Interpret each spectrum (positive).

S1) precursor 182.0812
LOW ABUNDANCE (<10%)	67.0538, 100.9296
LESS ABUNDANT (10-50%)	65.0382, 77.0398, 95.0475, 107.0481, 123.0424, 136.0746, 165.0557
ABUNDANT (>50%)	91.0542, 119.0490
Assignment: Level 2: Tyrosine | C9H11NO3 | [M+H]+ | NC(Cc1ccc(O)cc1)C(=O)O. Retention time: 1.0 min.
Peak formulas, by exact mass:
  77.0398: C6H5+ phenyl
  91.0542: C7H7+ benzyl/tropylium
  107.0481: C7H7O+ hydroxybenzyl
  119.0490: C8H7O+ (loss of CH5NO2)
  136.0746: C8H10NO+ tyrosine immonium

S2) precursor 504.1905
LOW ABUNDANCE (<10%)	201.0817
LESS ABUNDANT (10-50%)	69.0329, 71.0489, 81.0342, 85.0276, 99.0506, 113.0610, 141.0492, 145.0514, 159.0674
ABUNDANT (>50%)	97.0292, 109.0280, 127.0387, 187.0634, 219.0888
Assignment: Composition C18H34NO15+; not identified further. Retention time: 1.0 min.
Peak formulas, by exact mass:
  69.0329: C4H5O+
  71.0489: C4H7O+
  81.0342: C5H5O+
  85.0276: C4H5O2+
  97.0292: C5H5O2+
  109.0280: C6H5O2+
  113.0610: C6H9O2+
  127.0387: C6H7O3+
  145.0514: C6H9O4+

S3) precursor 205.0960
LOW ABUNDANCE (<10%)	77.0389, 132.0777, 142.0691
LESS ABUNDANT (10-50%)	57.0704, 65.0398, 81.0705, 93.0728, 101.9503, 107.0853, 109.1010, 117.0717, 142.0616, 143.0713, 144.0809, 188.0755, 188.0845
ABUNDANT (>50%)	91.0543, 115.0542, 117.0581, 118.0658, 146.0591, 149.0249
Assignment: [M+H]+ of C11H12N2O2. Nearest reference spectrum Tryptophan, NC(Cc1c[nH]c2ccccc12)C(=O)O; the fit is partial, so an isomer is as likely. Retention time: 2.2 min.
Peak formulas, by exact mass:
  91.0543: C7H7+
  115.0542: C9H7+ (loss of C2H6N2O2)
  118.0658: C8H8N+ (loss of C3H5NO2)
  144.0809: C10H10N+ (loss of CH3NO2)
  146.0591: C9H8NO+ (loss of C2H5NO)

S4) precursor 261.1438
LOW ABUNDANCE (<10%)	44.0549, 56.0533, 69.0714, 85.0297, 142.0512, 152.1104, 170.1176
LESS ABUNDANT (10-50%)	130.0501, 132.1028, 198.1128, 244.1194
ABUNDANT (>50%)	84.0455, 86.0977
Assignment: Putatively gamma-Glutamylleucine (C11H20N2O5, [M+H]+): CC(C)CC(N=C(O)CCC(N)C(=O)O)C(=O)O Stereochemistry is not determined. Retention time: 2.2 min.
Peak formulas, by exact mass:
  84.0455: C4H6NO+
  86.0977: C5H12N+
  130.0501: C5H8NO3+
  132.1028: C6H14NO2+
  142.0512: C6H8NO3+
  170.1176: C9H16NO2+ (loss of C2H5NO3)
  198.1128: C10H16NO3+ (loss of CH5NO2)
  244.1194: C11H18NO5+ (loss of NH3)

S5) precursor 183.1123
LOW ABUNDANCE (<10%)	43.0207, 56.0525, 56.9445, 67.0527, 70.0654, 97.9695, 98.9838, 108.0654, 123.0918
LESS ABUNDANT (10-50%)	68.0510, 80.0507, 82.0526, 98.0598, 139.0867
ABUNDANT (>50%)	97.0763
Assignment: Composition C9H15N2O2+; not identified further. Retention time: 2.2 min.
Peak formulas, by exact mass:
  68.0510: C4H6N+
  70.0654: C4H8N+
  80.0507: C5H6N+
  97.0763: C5H9N2+ (loss of C4H6O2)
  98.0598: C5H8NO+ (loss of C4H7NO)
  123.0918: C7H11N2+ (loss of C2H4O2)
  139.0867: C7H11N2O+ (loss of C2H4O)

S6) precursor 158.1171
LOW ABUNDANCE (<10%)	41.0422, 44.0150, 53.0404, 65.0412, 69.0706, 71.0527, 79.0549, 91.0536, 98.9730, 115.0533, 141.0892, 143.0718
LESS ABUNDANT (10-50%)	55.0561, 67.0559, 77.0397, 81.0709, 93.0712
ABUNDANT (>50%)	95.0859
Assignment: Composition C8H16NO2+; not identified further. Retention time: 2.4 min.
Peak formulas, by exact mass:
  67.0559: C5H7+ (loss of C3H9NO2)
  69.0706: C5H9+ (loss of C3H7NO2)
  77.0397: C6H5+ (loss of C2H11NO2)
  79.0549: C6H7+ (loss of C2H9NO2)
  81.0709: C6H9+ (loss of C2H7NO2)
  91.0536: C7H7+ (loss of CH9NO2)
  93.0712: C7H9+ (loss of CH7NO2)
  95.0859: C7H11+ (loss of CH5NO2)

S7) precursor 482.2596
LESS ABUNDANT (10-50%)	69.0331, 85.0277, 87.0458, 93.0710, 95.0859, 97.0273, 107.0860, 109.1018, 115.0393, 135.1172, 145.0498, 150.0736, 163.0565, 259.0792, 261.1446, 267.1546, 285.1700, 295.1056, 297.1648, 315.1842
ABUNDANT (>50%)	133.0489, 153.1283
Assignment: C21H40NO11+; most likely C21H36O11 as [M+NH4]+. No structure assigned. Retention time: 2.5 min.
Peak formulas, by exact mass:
  69.0331: C4H5O+
  85.0277: C4H5O2+
  87.0458: C4H7O2+
  93.0710: C7H9+
  95.0859: C7H11+
  97.0273: C5H5O2+
  107.0860: C8H11+
  109.1018: C8H13+
  115.0393: C5H7O3+
  133.0489: C5H9O4+
  135.1172: C10H15+
  145.0498: C6H9O4+
  153.1283: C10H17O+
  259.0792: C11H15O7+
  285.1700: C15H25O5+
  295.1056: C11H19O9+

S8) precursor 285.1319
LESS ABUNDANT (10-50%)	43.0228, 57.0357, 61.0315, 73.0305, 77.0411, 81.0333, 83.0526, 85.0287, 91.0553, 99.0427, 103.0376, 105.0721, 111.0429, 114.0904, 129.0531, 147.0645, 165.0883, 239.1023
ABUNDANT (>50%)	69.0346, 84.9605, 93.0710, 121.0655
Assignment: C14H21O6+; most likely C14H20O6 as [M+H]+. No structure assigned. Retention time: 2.9 min.
Peak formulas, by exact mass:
  69.0346: C4H5O+
  81.0333: C5H5O+
  85.0287: C4H5O2+
  91.0553: C7H7+
  93.0710: C7H9+
  99.0427: C5H7O2+
  103.0376: C4H7O3+
  111.0429: C6H7O2+
  121.0655: C8H9O+
  147.0645: C6H11O4+
Possible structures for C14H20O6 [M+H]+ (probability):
  Cc1ccc(C2OCC(O)C(C(O)C(O)CO)O2)cc1: 0.11
  Cc1ccc(C2OC(CO)C(O)C(C(O)CO)O2)cc1: 0.09
  OCC(O)C1OCc2ccccc2COC1C(O)CO: 0.06
  not listed: 0.74

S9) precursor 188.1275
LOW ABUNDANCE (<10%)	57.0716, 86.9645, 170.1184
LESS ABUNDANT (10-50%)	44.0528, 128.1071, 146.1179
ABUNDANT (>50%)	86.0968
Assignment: C9H18NO3+; most likely C9H17NO3 as [M+H]+. No structure assigned. Retention time: 3.1 min.
Peak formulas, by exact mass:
  86.0968: C5H12N+
  128.1071: C7H14NO+ (loss of C2H4O2)
  146.1179: C7H16NO2+ (loss of C2H2O)
  170.1184: C9H16NO2+ (loss of H2O)
Possible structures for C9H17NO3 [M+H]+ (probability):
  3-[acetyl(butyl)amino]propanoic acid, CCCCN(CCC(=O)O)C(C)=O: 0.46
  not listed: 0.54

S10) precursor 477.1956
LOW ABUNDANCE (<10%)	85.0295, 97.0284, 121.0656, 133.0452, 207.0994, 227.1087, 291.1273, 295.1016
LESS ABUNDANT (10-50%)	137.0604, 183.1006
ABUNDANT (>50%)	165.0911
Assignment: C21H33O12+; most likely C21H32O12 as [M+H]+. No structure assigned. Retention time: 3.2 min.
Peak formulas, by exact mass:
  85.0295: C4H5O2+
  121.0656: C8H9O+
  137.0604: C8H9O2+
  165.0911: C10H13O2+
  183.1006: C10H15O3+
  227.1087: C15H15O2+
  295.1016: C11H19O9+

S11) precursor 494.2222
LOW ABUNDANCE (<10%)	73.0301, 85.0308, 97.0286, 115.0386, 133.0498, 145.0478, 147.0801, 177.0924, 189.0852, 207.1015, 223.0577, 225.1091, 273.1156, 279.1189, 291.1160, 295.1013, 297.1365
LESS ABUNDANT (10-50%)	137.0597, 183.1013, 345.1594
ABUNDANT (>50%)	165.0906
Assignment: C21H36NO12+; most likely C21H32O12 as [M+NH4]+. No structure assigned. Retention time: 3.2 min.
Peak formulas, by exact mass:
  73.0301: C3H5O2+
  97.0286: C5H5O2+
  115.0386: C5H7O3+
  133.0498: C5H9O4+
  137.0597: C8H9O2+
  147.0801: C10H11O+
  165.0906: C10H13O2+
  177.0924: C11H13O2+
  183.1013: C10H15O3+
  207.1015: C12H15O3+
  273.1156: C9H21O9+
  295.1013: C11H19O9+

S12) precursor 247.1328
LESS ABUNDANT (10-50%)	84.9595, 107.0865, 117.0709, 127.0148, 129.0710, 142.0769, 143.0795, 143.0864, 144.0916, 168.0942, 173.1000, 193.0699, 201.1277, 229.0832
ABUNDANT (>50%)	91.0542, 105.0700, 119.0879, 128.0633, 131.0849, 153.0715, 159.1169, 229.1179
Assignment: Composition C15H19O3+; not identified further. Retention time: 3.2 min.
Peak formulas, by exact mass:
  91.0542: C7H7+
  105.0700: C8H9+
  107.0865: C8H11+
  117.0709: C9H9+
  129.0710: C10H9+
  131.0849: C10H11+
  143.0864: C11H11+
  153.0715: C12H9+ (loss of C3H10O3)
  159.1169: C12H15+ (loss of C3H4O3)
  201.1277: C14H17O+ (loss of CH2O2)

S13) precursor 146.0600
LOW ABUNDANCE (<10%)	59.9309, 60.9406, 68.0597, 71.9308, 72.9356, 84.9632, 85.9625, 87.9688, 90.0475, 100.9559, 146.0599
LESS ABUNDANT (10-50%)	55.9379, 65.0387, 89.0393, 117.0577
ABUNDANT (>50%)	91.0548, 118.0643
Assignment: Composition C9H8NO+; not identified further. Class: Indoles and derivatives. Retention time: 3.3 min.
Peak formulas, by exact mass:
  65.0387: C5H5+ (loss of C4H3NO)
  89.0393: C7H5+ (loss of C2H3NO)
  91.0548: C7H7+ (loss of C2HNO)
  118.0643: C8H8N+ (loss of CO)
  146.0599: precursor

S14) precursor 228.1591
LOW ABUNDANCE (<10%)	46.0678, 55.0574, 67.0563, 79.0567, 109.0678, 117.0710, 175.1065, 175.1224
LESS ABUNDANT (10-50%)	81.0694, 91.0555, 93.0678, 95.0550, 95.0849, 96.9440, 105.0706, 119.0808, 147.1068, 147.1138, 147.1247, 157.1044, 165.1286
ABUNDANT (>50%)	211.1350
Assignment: Composition C12H22NO3+; not identified further. Retention time: 3.3 min.
Peak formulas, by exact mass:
  81.0694: C6H9+
  91.0555: C7H7+
  95.0849: C7H11+
  105.0706: C8H9+
  117.0710: C9H9+
  165.1286: C11H17O+ (loss of CH5NO2)
  211.1350: C12H19O3+ (loss of NH3)

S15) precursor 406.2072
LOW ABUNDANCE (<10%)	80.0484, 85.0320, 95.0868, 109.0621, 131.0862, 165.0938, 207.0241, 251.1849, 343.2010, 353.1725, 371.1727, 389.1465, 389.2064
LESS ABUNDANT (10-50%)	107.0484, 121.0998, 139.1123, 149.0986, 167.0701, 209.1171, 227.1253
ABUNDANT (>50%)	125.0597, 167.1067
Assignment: C18H32NO9+; most likely C18H28O9 as [M+NH4]+. No structure assigned. Retention time: 3.4 min.
Peak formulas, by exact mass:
  95.0868: C7H11+
  107.0484: C7H7O+
  121.0998: C9H13+
  125.0597: C7H9O2+
  139.1123: C9H15O+
  167.0701: C9H11O3+
  167.1067: C10H15O2+
  209.1171: C12H17O3+
  251.1849: C12H27O5+
  371.1727: C18H27O8+ (loss of H2O + NH3)

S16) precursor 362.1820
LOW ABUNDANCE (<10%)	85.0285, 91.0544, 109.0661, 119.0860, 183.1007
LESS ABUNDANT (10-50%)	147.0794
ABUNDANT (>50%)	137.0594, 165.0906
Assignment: C16H28NO8+; most likely C16H24O8 as [M+NH4]+. No structure assigned. Retention time: 3.4 min.
Peak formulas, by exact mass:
  91.0544: C7H7+
  119.0860: C9H11+
  137.0594: C8H9O2+
  147.0794: C10H11O+
  165.0906: C10H13O2+
  183.1007: C10H15O3+

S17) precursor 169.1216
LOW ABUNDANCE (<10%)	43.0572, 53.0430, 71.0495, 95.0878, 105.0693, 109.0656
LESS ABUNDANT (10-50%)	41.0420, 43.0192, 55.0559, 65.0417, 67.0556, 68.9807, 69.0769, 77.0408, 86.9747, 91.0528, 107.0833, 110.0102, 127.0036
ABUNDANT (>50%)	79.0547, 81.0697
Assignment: Composition C10H17O2+; not identified further. This ion alone may not settle the call. Retention time: 3.4 min.
Peak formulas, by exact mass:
  43.0192: C2H3O+
  55.0559: C4H7+
  67.0556: C5H7+
  71.0495: C4H7O+ (loss of C6H10O)
  79.0547: C6H7+ (loss of C4H10O2)
  81.0697: C6H9+ (loss of C4H8O2)
  91.0528: C7H7+ (loss of C3H10O2)
  105.0693: C8H9+ (loss of C2H8O2)

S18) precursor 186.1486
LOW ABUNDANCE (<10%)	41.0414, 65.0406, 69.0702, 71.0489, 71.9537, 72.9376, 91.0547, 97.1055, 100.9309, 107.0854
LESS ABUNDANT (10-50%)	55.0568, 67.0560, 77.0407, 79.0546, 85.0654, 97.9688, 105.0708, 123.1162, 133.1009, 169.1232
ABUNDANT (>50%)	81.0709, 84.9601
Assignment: Composition C10H20NO2+; not identified further. Retention time: 3.4 min.
Peak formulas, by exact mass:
  69.0702: C5H9+
  71.0489: C4H7O+
  79.0546: C6H7+
  81.0709: C6H9+
  85.0654: C5H9O+
  91.0547: C7H7+ (loss of C3H13NO2)
  105.0708: C8H9+ (loss of C2H11NO2)
  107.0854: C8H11+ (loss of C2H9NO2)
  123.1162: C9H15+ (loss of CH5NO2)
  133.1009: C10H13+ (loss of 2 H2O + NH3)
  169.1232: C10H17O2+ (loss of NH3)

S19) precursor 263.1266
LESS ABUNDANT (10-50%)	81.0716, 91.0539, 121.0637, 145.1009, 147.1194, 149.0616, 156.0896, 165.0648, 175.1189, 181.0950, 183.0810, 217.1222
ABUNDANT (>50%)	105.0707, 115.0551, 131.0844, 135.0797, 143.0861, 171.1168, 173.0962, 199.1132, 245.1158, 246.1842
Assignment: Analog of Burrodin (C=C1C(=O)OC2CC(C)C3C(O)CC(=O)C3(C)CC12); mass difference -2.0157, -H2. That gives C15H18O4 ([M+H]+). The link is tentative. Retention time: 3.4 min.
Peak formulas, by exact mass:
  81.0716: C6H9+
  91.0539: C7H7+
  105.0707: C8H9+
  115.0551: C9H7+
  121.0637: C8H9O+
  131.0844: C10H11+
  135.0797: C9H11O+
  143.0861: C11H11+
  145.1009: C11H13+
  171.1168: C13H15+ (loss of C2H4O4)
  173.0962: C12H13O+ (loss of C3H6O3)
  183.0810: C13H11O+ (loss of C2H8O3)
  199.1132: C14H15O+ (loss of CH2O2 + H2O)
  217.1222: C14H17O2+ (loss of CH2O2)
  245.1158: C15H17O3+ (loss of H2O)

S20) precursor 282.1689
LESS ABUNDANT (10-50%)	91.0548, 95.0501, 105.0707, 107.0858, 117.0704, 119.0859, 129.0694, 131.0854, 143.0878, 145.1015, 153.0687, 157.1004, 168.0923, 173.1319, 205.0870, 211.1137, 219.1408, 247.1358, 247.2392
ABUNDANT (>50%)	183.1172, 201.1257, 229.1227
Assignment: C15H24NO4+; most likely C15H20O4 as [M+NH4]+. No structure assigned. Retention time: 3.5 min.
Peak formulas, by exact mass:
  91.0548: C7H7+
  95.0501: C6H7O+
  105.0707: C8H9+
  107.0858: C8H11+
  117.0704: C9H9+
  119.0859: C9H11+
  129.0694: C10H9+
  131.0854: C10H11+
  145.1015: C11H13+
  153.0687: C12H9+
  157.1004: C12H13+
  173.1319: C13H17+
  183.1172: C14H15+ (loss of CH9NO4)
  201.1257: C14H17O+ (loss of CH7NO3)
  205.0870: C12H13O3+ (loss of C3H11NO)
  211.1137: C15H15O+ (loss of H9NO3)
  229.1227: C15H17O2+ (loss of 2 H2O + NH3)

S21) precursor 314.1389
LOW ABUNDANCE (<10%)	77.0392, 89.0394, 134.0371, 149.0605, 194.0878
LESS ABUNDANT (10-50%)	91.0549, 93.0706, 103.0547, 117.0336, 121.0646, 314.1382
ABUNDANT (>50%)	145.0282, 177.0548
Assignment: Neutral formula C18H19NO4 ([M+H]+); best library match feruloyltyramine, SMILES COc1cc(C=CC(=O)NCCc2ccc(O)cc2)ccc1O. Retention time: 3.5 min.
Peak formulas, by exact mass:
  77.0392: C6H5+ phenyl
  89.0394: C7H5+
  91.0549: C7H7+ benzyl/tropylium
  93.0706: C7H9+
  103.0547: C8H7+
  117.0336: C8H5O+
  121.0646: C8H9O+
  145.0282: C9H5O2+
  149.0605: C9H9O2+
  177.0548: C10H9O3+ feruloyl acylium
  314.1382: precursor

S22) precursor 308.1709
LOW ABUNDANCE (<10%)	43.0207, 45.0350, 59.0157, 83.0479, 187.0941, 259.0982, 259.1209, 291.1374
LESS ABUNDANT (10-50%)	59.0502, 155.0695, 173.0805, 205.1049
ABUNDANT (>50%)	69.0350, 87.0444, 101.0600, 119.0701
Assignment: C13H26NO7+; most likely C13H22O7 as [M+NH4]+. No structure assigned. Retention time: 3.6 min.
Peak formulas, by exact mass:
  59.0502: C3H7O+
  69.0350: C4H5O+
  83.0479: C5H7O+
  87.0444: C4H7O2+
  101.0600: C5H9O2+
  119.0701: C5H11O3+
  155.0695: C8H11O3+
  173.0805: C8H13O4+
Possible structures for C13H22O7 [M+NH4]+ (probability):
  COC(=O)CC(C)OC(=O)CC(C)OC(=O)CC(C)O: 0.46
  not listed: 0.54

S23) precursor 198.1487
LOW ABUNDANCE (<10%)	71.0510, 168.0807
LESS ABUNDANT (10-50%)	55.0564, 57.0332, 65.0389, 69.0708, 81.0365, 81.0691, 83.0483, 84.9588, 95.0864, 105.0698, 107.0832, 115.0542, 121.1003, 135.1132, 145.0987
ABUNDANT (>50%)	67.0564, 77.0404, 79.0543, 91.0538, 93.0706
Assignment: Composition C11H20NO2+; not identified further. Retention time: 3.7 min.
Peak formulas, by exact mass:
  57.0332: C3H5O+
  65.0389: C5H5+
  69.0708: C5H9+
  79.0543: C6H7+
  81.0691: C6H9+
  83.0483: C5H7O+
  91.0538: C7H7+
  93.0706: C7H9+
  95.0864: C7H11+
  105.0698: C8H9+ (loss of C3H11NO2)
  121.1003: C9H13+ (loss of C2H7NO2)

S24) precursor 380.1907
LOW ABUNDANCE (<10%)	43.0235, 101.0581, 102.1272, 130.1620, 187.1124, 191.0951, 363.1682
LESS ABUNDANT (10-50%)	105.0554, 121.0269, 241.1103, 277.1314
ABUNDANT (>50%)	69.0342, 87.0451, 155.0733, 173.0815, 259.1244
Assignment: Composition C16H30NO9+; not identified further. Class: Carboxylic acids and derivatives. Retention time: 3.7 min.
Peak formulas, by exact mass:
  69.0342: C4H5O+
  87.0451: C4H7O2+
  105.0554: C4H9O3+
  173.0815: C8H13O4+
  187.1124: C13H15O+
  363.1682: C16H27O9+ (loss of NH3)

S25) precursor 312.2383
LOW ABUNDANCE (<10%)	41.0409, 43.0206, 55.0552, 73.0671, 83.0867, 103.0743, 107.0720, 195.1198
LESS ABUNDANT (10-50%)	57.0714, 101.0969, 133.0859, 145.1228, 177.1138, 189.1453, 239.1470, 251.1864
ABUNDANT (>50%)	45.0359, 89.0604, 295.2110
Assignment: C14H34NO6+; most likely C14H30O6 as [M+NH4]+. No structure assigned. Retention time: 3.8 min.
Peak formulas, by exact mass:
  55.0552: C4H7+
  57.0714: C4H9+
  83.0867: C6H11+
  89.0604: C4H9O2+
  101.0969: C6H13O+
  107.0720: C4H11O3+
  133.0859: C6H13O3+
  145.1228: C8H17O2+
  239.1470: C10H23O6+ (loss of C4H11N)
  251.1864: C12H27O5+ (loss of C2H7NO)
  295.2110: C14H31O6+ (loss of NH3)
Possible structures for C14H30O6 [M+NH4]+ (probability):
  2-[2-[2-[2-(2-butoxyethoxy)ethoxy]ethoxy]ethoxy]ethanol, CCCCOCCOCCOCCOCCOCCO: 0.46
  not listed: 0.54

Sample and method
Source given for the study: unidentified soil organisms
Acquired on: TripleTOF 5600
Method: positive mode, TripleTOF 5600
Material: soil
Study: Nitrogen deposition soil samples
